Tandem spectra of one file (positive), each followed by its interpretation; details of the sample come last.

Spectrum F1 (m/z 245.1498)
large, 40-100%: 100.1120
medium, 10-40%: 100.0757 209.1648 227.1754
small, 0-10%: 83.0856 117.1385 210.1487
The ion is C11H21N2O4+. RT = 115 s.
Assigned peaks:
- m/z 83.0856 C6H11+
- m/z 100.0757 C5H10NO+
- m/z 100.1120 C6H14N+
- m/z 117.1385 C6H17N2+

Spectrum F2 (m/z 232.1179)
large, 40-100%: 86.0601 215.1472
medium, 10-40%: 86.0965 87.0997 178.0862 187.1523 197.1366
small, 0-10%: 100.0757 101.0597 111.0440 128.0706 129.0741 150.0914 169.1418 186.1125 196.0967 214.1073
Likely formula C10H17NO5 ([M+H]+, ion C10H18NO5+). RT = 115 s.
Assigned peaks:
- m/z 86.0601 C4H8NO+
- m/z 86.0965 C5H12N+
- m/z 100.0757 C5H10NO+
- m/z 101.0597 C5H9O2+
- m/z 111.0440 C6H7O2+
- m/z 150.0914 C9H12NO+ (CH6O4 lost)
- m/z 178.0862 C10H12NO2+ (3 H2O lost)
- m/z 186.1125 C9H16NO3+ (CH2O2 lost)
- m/z 196.0967 C10H14NO3+ (2 H2O lost)
- m/z 214.1073 C10H16NO4+ (H2O lost)

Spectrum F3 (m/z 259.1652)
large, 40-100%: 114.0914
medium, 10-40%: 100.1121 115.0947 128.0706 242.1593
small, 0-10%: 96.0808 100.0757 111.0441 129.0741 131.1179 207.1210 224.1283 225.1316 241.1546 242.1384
Likely formula C12H22N2O4 ([M+H]+, ion C12H23N2O4+). RT = 116 s.
Assigned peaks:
- m/z 96.0808 C6H10N+
- m/z 100.0757 C5H10NO+
- m/z 100.1121 C6H14N+
- m/z 111.0441 C6H7O2+
- m/z 114.0914 C6H12NO+
- m/z 131.1179 C6H15N2O+
- m/z 224.1283 C12H18NO3+ (H2O + NH3 lost)
- m/z 241.1546 C12H21N2O3+ (H2O lost)
- m/z 242.1384 C12H20NO4+ (NH3 lost)

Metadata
Source given for the study: environmental samples
Mass spectrometer: Q Exactive
Preparation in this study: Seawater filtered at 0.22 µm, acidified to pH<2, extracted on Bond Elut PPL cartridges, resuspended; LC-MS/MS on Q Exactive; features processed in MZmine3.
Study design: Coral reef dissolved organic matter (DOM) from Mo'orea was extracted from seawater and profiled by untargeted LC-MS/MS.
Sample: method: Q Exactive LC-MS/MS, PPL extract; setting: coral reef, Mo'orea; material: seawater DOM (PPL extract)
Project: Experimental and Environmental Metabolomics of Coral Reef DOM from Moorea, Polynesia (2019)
